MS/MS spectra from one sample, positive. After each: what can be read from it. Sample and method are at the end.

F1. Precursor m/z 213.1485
very strong: 111.044 [C6H7O2+]. strong: 181.122 [C11H17O2+ (loss of CH4O)]. medium: 163.112 [C11H15O+ (loss of CH6O2)]; 135.117 [C10H15+ (loss of C2H6O3)]; 145.101 [C11H13+ (loss of CH8O3)]; 125.060 [C7H9O2+ (loss of C5H12O)]; 107.086 [C8H11+]; 95.086 [C7H11+]; 135.081 [C9H11O+ (loss of C3H10O2)]; 88.076. weak: 93.070 [C7H9+]; 57.070 [C4H9+]; 55.055 [C4H7+]; 153.127 [C10H17O+ (loss of C2H4O2)]; 85.065 [C5H9O+]; 149.941; 182.126; 83.049 [C5H7O+]; 109.101 [C8H13+]; 139.075 [C8H11O2+ (loss of C4H10O)]; 81.070; 127.075; 195.137; 111.080.
Result: The ion is C12H21O3+. Elutes at 341 s.

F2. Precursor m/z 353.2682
very strong: 353.269 [precursor]; 95.086 [C7H11+]; 81.070 [C6H9+]. strong: 121.101 [C9H13+]; 67.055 [C5H7+]; 135.117 [C10H15+]; 93.070 [C7H9+]; 83.086 [C6H11+]; 109.101 [C8H13+]; 107.085 [C8H11+]. medium: 69.070 [C5H9+]; 79.054 [C6H7+]; 279.232 [C18H31O2+ (loss of C3H6O2)]; 161.133 [C12H17+]; 55.055 [C4H7+]; 133.101 [C10H13+]; 261.221 [C18H29O+ (loss of C3H8O3)]; 111.080 [C7H11O+]; 147.117 [C11H15+]; 105.070 [C8H9+]; 119.086 [C9H11+]; 97.065 [C6H9O+]; 149.133 [C11H17+]; 97.101 [C7H13+]; 57.034 [C3H5O+]. weak: 91.054 [C7H7+]; 125.096 [C8H13O+]; 85.065 [C5H9O+]; 139.112 [C9H15O+]; 243.211 [C18H27+]; 131.086 [C10H11+]; 336.159; 123.117 [C9H15+]; 71.049 [C4H7O+]; 99.081 [C6H11O+]; 331.119.
Result: The ion is C21H37O4+. Elutes at 317 s.

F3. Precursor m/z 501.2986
very strong: 371.237 [C19H35N2O3S+]. strong: 86.060 [C4H8NO+]; 483.289 [C25H43N2O5S+ (loss of H2O)]; 115.087 [C5H11N2O+]. medium: 163.148 [C12H19+]; 276.195 [C17H26NO2+]; 149.074 [C5H13N2OS+]; 205.159 [C14H21O+]; 81.070 [C6H9+]; 121.101 [C9H13+]; 372.240. weak: 107.086 [C8H11+]; 283.173 [C16H27O2S+]; 93.070 [C7H9+]; 353.227 [C19H33N2O2S+]; 67.054 [C5H7+]; 98.060 [C5H8NO+]; 123.117 [C9H15+]; 95.086 [C7H11+]; 125.071 [C6H9N2O+]; 484.291; 142.086 [C7H12NO2+]; 79.054 [C6H7+]; 187.149 [C14H19+]; 132.048 [C5H10NOS+]; 161.132 [C12H17+]; 109.101 [C8H13+]; 135.117 [C10H15+]; 95.049; 120.048; 184.097; 131.064; 177.164; 69.070; 102.037; 139.076.
Result: Best ion formula, uncertain: C25H45N2O6S+. Elutes at 332 s.
Ranked candidates for C25H44N2O6S [M+H]+: CCCCCC=CCC=CCC(O)CC(=O)SCCNC(=O)CCNC(=O)C(O)C(C)(C)CO (in silico) 0.11; other 0.89

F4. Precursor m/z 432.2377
very strong: 119.049 [C8H7O+]. medium: 113.060 [C6H9O2+]; 105.070 [C8H9+]; 267.123 [C14H19O5+]; 249.112 [C14H17O4+]; 131.070 [C6H11O3+]. weak: 121.065 [C8H9O+]; 85.065 [C5H9O+]; 95.049 [C6H7O+]; 137.060 [C8H9O2+]; 71.049; 120.053; 69.034; 87.044.
Result: Best ion formula, uncertain: C24H34NO6+. Elutes at 323 s.

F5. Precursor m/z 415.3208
very strong: 415.323 [precursor]; 119.086 [C9H11+]. strong: 105.070 [C8H9+]; 357.279; 81.070 [C6H9+]; 135.117 [C10H15+]; 95.085 [C7H11+]; 161.132 [C12H17+]; 121.101 [C9H13+]; 215.180 [C16H23+]; 149.133 [C11H17+]; 107.085 [C8H11+]; 175.148 [C13H19+]. medium: 109.101 [C8H13+]; 312.289; 133.101 [C10H13+]; 147.117 [C11H15+]; 203.180 [C15H23+]; 201.164 [C15H21+]; 189.163 [C14H21+]; 257.227; 397.308; 163.148 [C12H19+]; 93.070 [C7H9+]; 83.086. weak: 357.207; 129.054; 159.117 [C12H15+]; 243.210; 145.102 [C11H13+]; 358.281; 123.117 [C9H15+]; 170.991; 69.070; 141.090; 52.977.
Result: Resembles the [M+H-H2O]+ spectrum of terpestacin (CC1=CCC2(C)C(=O)C(O)=C(C(C)CO)C2CC=C(C)C(O)CCC(C)=CCC1, m/z 385.2737); the precursor differs by +C2H6. Ion formula C27H43O3+. Treat the relationship as a lead only. Elutes at 341 s.

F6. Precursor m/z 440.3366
very strong: 369.279 [C25H37O2+ (loss of H9NO3)]. strong: 387.289 [C25H39O3+ (loss of 2 H2O + NH3)]. medium: 184.073 [C9H12O4+•]; 104.107; 337.252 [C24H33O+]; 370.282; 319.242. weak: 227.144; 213.164 [C16H21+]; 159.117 [C12H15+]; 209.132 [C16H17+]; 86.097; 199.148 [C15H19+]; 115.075 [C6H11O2+]; 227.180 [C17H23+]; 90.977; 81.070 [C6H9+]; 95.085 [C7H11+]; 147.117; 145.101; 388.294; 161.133; 241.195; 405.302; 107.086; 131.085.
Result: The ion is C25H46NO5+. Class: Steroids and steroid derivatives. Elutes at 343 s.

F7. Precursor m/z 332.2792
very strong: 279.231 [C18H31O2+ (loss of 2 H2O + NH3)]. strong: 149.060; 95.086 [C7H11+]; 81.070 [C6H9+]; 135.003. medium: 109.101 [C8H13+]; 135.117 [C10H15+]; 71.086 [C5H11+]; 99.080 [C6H11O+]; 113.096 [C7H13O+]; 85.101 [C6H13+]; 275.128; 83.086 [C6H11+]; 67.055 [C5H7+]; 107.086 [C8H11+]; 149.132 [C11H17+]; 123.117 [C9H15+]; 121.101 [C9H13+]; 163.148 [C12H19+]; 133.101 [C10H13+]; 276.131; 69.070 [C5H9+]; 261.222 [C18H29O+ (loss of H9NO3)]; 137.132 [C10H17+]; 280.234; 147.117 [C11H15+]; 57.070 [C4H9+]. weak: 243.210 [C18H27+ (loss of H11NO4)]; 93.070 [C7H9+]; 91.054 [C7H7+]; 105.033 [C7H5O+]; 97.065 [C6H9O+]; 247.133; 161.133 [C12H17+]; 119.086 [C9H11+]; 173.133 [C13H17+].
Result: Likely formula C18H34O4 ([M+NH4]+, ion C18H38NO4+). Elutes at 334 s.

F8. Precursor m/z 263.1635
very strong: 263.164 [precursor]. medium: 203.143 [C14H19O+ (loss of C2H4O2)]; 119.049 [C8H7O+]. weak: 147.080 [C10H11O+]; 161.096 [C11H13O+]; 245.153 [C16H21O2+ (loss of H2O)]; 119.086 [C9H11+]; 135.080 [C9H11O+]; 109.101 [C8H13+]; 221.154 [C14H21O2+ (loss of C2H2O)]; 133.101 [C10H13+]; 157.101 [C12H13+]; 165.091 [C10H13O2+ (loss of C6H10O)]; 90.977; 95.086 [C7H11+]; 199.148 [C15H19+ (loss of CH2O2 + H2O)]; 207.102 [C12H15O3+ (loss of C4H8)]; 107.086 [C8H11+]; 67.054 [C5H7+]; 217.159 [C15H21O+ (loss of CH2O2)]; 69.070 [C5H9+]; 185.132 [C14H17+ (loss of C2H6O3)]; 143.086 [C11H11+]; 81.070 [C6H9+]; 91.054 [C7H7+]; 152.848; 161.007; 108.075; 232.122; 217.140; 113.060 [C6H9O2+]; 109.029 [C6H5O2+].
Result: The ion is C16H23O3+. Elutes at 312 s.

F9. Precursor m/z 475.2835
very strong: 345.221 [C17H33N2O3S+]. strong: 457.273 [C23H41N2O5S+ (loss of H2O)]; 250.180 [C15H24NO2+]; 86.060 [C4H8NO+]. medium: 95.086 [C7H11+]; 169.105 [C10H17S+]; 257.157 [C14H25O2S+]; 229.125 [C12H21O2S+]; 115.086 [C5H11N2O+]; 161.132 [C12H17+]. weak: 81.070 [C6H9+]; 105.070 [C8H9+]; 72.081 [C4H10N+]; 179.144; 137.132 [C10H17+]; 89.107 [C4H13N2+]; 107.086 [C8H11+]; 145.032 [C6H9O2S+]; 346.222; 142.087 [C7H12NO2+]; 119.086 [C9H11+]; 370.076; 69.070 [C5H9+]; 133.101 [C10H13+]; 120.047 [C4H10NOS+]; 121.101 [C9H13+]; 169.821; 149.075; 152.191; 121.065; 71.077; 105.863.
Result: Likely formula C23H42N2O6S ([M+H]+, ion C23H43N2O6S+). Elutes at 310 s.

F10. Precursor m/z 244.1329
very strong: 188.070 [C11H10NO2+ (loss of C4H8)]; 69.070 [C5H9+]. medium: 224.125; 95.085 [C7H11+]; 160.076 [C10H10NO+ (loss of C5H8O)]; 81.070 [C6H9+]; 57.070 [C4H9+]; 130.065 [C9H8N+]; 62.061 [C2H8NO+]. weak: 76.040 [C2H6NO2+]; 233.131; 226.180; 176.071 [C10H10NO2+ (loss of C5H8)]; 107.085 [C8H11+]; 244.134 [precursor]; 132.968; 56.965; 68.057; 149.109.
Result: The ion is C15H18NO2+. Class: Indoles and derivatives. Elutes at 309 s.

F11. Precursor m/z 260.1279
very strong: 204.102 [C12H14NO2+ (loss of C3H4O)]. strong: 260.128 [precursor]. medium: 232.097 [C13H14NO3+ (loss of C2H4)]; 218.118 [C13H16NO2+ (loss of C2H2O)]; 225.132. weak: 186.091 [C12H12NO+ (loss of C3H6O2)]; 205.105; 158.060; 216.127; 246.112; 109.101; 233.100; 184.093.
Result: Likely formula C15H17NO3 ([M+H]+, ion C15H18NO3+). Elutes at 320 s.

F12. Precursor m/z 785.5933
very strong: 357.279 [C24H37O2+]. strong: 184.073. medium: 358.283. weak: 161.133 [C12H17+]; 135.117 [C10H15+]; 215.180 [C16H23+]; 175.148 [C13H19+]; 149.132 [C11H17+]; 195.138 [C12H19O2+]; 147.117 [C11H15+]; 189.164 [C14H21+]; 81.070 [C6H9+]; 201.164 [C15H21+]; 339.268 [C24H35O+]; 86.096; 95.086 [C7H11+]; 275.200 [C18H27O2+]; 247.169 [C16H23O2+]; 121.101 [C9H13+]; 243.210 [C18H27+]; 221.154 [C14H21O2+]; 163.148 [C12H19+]; 181.122 [C11H17O2+]; 229.195 [C17H25+]; 133.101 [C10H13+]; 109.101 [C8H13+]; 107.085 [C8H11+]; 257.226 [C19H29+]; 83.086 [C6H11+]; 321.257 [C24H33+]; 261.185 [C17H25O2+]; 203.179 [C15H23+]; 207.138 [C13H19O2+]; 119.086 [C9H11+]; 187.148 [C14H19+].
Result: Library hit: ChenoDeoxyCholic acid; C24H40O4; [2M+H]+; CC(CCC(=O)O)C1CCC2C3C(O)CC4CC(O)CCC4(C)C3CCC12C. The isomer Deoxycholic acid (CC(CCC(=O)O)C1CCC2C3CCC4CC(O)CCC4(C)C3CC(O)C12C) fits about as well. Compound class: Steroids and steroid derivatives. Elutes at 342 s.

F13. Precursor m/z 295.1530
very strong: 249.148 [C15H21O3+ (loss of CH2O2)]. strong: 277.143 [C16H21O4+ (loss of H2O)]; 207.102 [C12H15O3+ (loss of C4H8O2)]. medium: 181.122 [C11H17O2+]; 250.151. weak: 90.977; 278.146; 123.044.
Result: Best ion formula, uncertain: C16H23O5+. Elutes at 322 s.

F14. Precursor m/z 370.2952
very strong: 268.263 [C17H34NO+]. medium: 370.295 [precursor]; 85.028 [C4H5O2+]; 69.070 [C5H9+]. weak: 105.070 [C8H9+]; 111.117 [C8H15+]; 60.081 [C3H10N+]; 97.101 [C7H13+]; 167.180 [C12H23+]; 83.086 [C6H11+]; 95.085; 171.065; 71.086; 57.070; 209.190; 81.070; 311.221.
Result: The ion is C21H40NO4+. Class: Fatty Acyls. Elutes at 333 s.

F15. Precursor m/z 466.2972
very strong: 126.022 [C2H8NO3S+]; 184.073 [C9H12O4+•]. strong: 466.298 [precursor]. medium: 341.284 [C24H37O+]; 323.273 [C24H35+]; 135.117 [C10H15+]; 208.064 [C7H14NO4S+]; 95.086 [C7H11+]; 149.133 [C11H17+]; 121.101 [C9H13+]; 109.101 [C8H13+]; 81.070 [C6H9+]; 107.086 [C8H11+]. weak: 163.148 [C12H19+]; 86.097 [C5H12N+]; 201.164 [C15H21+]; 177.128 [C12H17O+]; 159.117; 64.978; 93.070; 395.292; 324.276; 175.148; 133.101; 447.343; 213.164; 222.079; 241.194; 125.000; 151.112; 227.180; 290.138; 203.180; 191.143; 189.164; 161.132.
Result: Formula only (level 4): ion C26H44NO4S+; adduct uncertain. Elutes at 313 s.

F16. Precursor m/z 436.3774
very strong: 383.331 [C27H43O+ (loss of 2 H2O + NH3)]; 365.320 [C27H41+ (loss of H9NO3)]. strong: 140.082. medium: 107.086 [C8H11+]; 161.132 [C12H17+]; 95.085 [C7H11+]; 90.977; 109.101 [C8H13+]; 105.070 [C8H9+]; 81.070 [C6H9+]; 145.101 [C11H13+]. weak: 271.242; 299.236; 257.226; 255.210; 273.223; 384.334; 69.070 [C5H9+]; 213.164 [C16H21+]; 215.179 [C16H23+]; 309.257; 159.117 [C12H15+]; 245.227 [C18H29+]; 135.117 [C10H15+]; 323.267; 253.194; 165.024; 281.230; 201.164 [C15H21+]; 271.204; 133.101 [C10H13+]; 199.148 [C15H19+]; 121.100 [C9H13+]; 137.133 [C10H17+]; 150.056 [C8H8NO2+]; 142.078.
Result: The ion is C27H50NO3+. Class: Steroids and steroid derivatives. Elutes at 315 s.

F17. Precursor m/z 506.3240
very strong: 184.073 [C5H15NO4P+]; 104.107 [C5H14NO+]. medium: 86.097 [C5H12N+]; 506.322 [precursor]. weak: 125.000 [C2H6O4P+]; 60.081 [C3H10N+]; 488.312 [C25H47NO6P+ (loss of H2O)]; 185.077; 105.110.
Result: lysophosphatidylcholine; LPC 17:2; C25H48NO7P; [M+H]+. Elutes at 348 s.

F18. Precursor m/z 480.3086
very strong: 184.073 [C5H15NO4P+]; 104.107 [C5H14NO+]. medium: 86.097 [C5H12N+]; 480.307 [precursor]. weak: 462.298 [C23H45NO6P+ (loss of H2O)]; 125.000 [C2H6O4P+]; 60.081; 140.068; 185.077; 95.086.
Result: [M+H]+ of LPC 15:1, C23H46NO7P (rule-based lipid annotation). The chain is known only by its carbons and double bonds. Elutes at 344 s.
